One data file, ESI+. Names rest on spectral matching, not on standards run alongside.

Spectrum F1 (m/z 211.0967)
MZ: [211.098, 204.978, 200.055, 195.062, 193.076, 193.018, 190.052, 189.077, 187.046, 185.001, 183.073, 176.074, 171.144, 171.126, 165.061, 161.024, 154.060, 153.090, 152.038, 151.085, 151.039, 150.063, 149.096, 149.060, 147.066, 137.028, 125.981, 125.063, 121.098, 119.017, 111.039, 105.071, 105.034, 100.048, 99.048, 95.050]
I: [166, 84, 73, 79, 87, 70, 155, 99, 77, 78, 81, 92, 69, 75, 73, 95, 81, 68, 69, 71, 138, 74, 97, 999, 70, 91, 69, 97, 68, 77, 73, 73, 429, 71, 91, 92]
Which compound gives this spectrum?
Composition C11H15O4+; not identified further. Estimated probability 0.91. Retention 53 s.
Ranked candidates for C11H14O4 [M+H]+: 0.20 2-(2-Hydroxyethoxy)ethyl benzoate, O=C(OCCOCCO)c1ccccc1; 0.80 other

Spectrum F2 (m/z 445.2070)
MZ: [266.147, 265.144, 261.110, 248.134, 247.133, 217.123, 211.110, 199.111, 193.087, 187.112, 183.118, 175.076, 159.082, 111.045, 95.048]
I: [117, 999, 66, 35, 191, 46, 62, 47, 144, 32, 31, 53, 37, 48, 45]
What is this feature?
C21H32O10, [M+H]+: CC(C=CC1(O)C2(C)COC1(C)CC(OC1OC(CO)C(O)C(O)C1O)C2)=CC(=O)O or an isomer (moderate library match). Retention 152 s.

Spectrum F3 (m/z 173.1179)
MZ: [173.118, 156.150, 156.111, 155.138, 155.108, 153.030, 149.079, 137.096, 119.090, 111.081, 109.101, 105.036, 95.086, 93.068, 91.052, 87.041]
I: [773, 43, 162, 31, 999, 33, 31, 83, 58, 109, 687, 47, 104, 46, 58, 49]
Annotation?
Ion C9H17O3+, likely [M+H]+ of C9H16O3; structure open. Estimated probability 0.93. Retention 204 s.
Ranked candidates for C9H16O3 [M+H]+: 0.20 4-oxononanoic acid, CCCCCC(=O)CCC(=O)O; 0.06 6-(2-hydroxybutyl)oxan-2-one, CCC(O)CC1CCCC(=O)O1; 0.74 other

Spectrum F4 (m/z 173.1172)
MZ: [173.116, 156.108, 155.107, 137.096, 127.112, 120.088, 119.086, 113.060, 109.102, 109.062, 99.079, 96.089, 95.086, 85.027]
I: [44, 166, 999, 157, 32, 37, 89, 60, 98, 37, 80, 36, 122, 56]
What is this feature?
Ion C9H17O3+, likely [M+H]+ of C9H16O3; structure open. Estimated probability 0.94. Retention 228 s.
Ranked candidates for C9H16O3 [M+H]+: 0.20 4-oxononanoic acid, CCCCCC(=O)CCC(=O)O; 0.06 6-(2-hydroxybutyl)oxan-2-one, CCC(O)CC1CCCC(=O)O1; 0.74 other

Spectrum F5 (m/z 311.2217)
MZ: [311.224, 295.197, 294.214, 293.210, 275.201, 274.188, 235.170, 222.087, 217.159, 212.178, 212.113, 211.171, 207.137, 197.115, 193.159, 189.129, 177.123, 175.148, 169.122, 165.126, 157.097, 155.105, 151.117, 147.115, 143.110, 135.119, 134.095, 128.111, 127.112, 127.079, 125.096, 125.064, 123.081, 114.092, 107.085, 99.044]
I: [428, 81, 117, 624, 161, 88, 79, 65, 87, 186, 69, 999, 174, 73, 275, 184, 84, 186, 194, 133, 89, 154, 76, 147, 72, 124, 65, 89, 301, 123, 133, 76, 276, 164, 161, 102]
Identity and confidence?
Composition C18H31O4+; not identified further. Estimated probability 0.99. Retention 232 s.

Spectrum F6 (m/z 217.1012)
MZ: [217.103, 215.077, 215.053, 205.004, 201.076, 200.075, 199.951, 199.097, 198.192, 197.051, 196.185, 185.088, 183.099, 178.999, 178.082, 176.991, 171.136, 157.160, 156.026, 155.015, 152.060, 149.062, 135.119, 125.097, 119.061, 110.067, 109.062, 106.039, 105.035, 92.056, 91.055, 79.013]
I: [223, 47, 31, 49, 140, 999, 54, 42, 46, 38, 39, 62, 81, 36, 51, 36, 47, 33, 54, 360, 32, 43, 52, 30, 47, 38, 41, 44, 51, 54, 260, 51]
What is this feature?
Ion C9H17N2O2S+, likely [M+NH4]+ of C9H13NO2S; structure open. Estimated probability 0.92. Retention 233 s.
Ranked candidates for C9H13NO2S [M+NH4]+: 0.10 N1,N1,4-trimethylbenzene-1-sulfonamide, Cc1ccc(S(=O)(=O)N(C)C)cc1; 0.04 Ethyl tosylamide, CCNS(=O)(=O)c1ccc(C)cc1; 0.86 other

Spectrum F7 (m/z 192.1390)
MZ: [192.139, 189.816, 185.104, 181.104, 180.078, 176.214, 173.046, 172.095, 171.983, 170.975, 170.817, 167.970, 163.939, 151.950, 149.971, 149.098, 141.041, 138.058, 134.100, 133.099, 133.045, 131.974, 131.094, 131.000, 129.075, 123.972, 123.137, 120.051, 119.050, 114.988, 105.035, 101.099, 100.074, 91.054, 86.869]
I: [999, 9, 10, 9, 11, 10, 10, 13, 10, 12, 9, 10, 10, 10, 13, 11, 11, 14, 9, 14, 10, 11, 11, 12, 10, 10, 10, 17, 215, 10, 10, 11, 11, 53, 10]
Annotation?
Composition C12H18NO+; not identified further. Estimated probability 1.00. Retention 257 s.

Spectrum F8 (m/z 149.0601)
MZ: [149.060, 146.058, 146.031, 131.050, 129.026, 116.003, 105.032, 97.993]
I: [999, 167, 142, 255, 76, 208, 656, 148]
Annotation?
Ion C9H9O2+, likely [M+H]+ of C9H8O2; structure open. Estimated probability 0.96. Retention 305 s.
Ranked candidates for C9H8O2 [M+H]+: 0.24 Cinnamic acid, O=C(O)C=Cc1ccccc1; 0.07 Vinyl benzoate, C=COC(=O)c1ccccc1; 0.69 other

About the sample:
Sample origin: Homo sapiens
Acquired on: maXis (Bruker Daltonics maXis series)
Preparation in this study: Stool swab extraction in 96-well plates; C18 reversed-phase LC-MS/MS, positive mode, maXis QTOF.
Material: human stool
Project: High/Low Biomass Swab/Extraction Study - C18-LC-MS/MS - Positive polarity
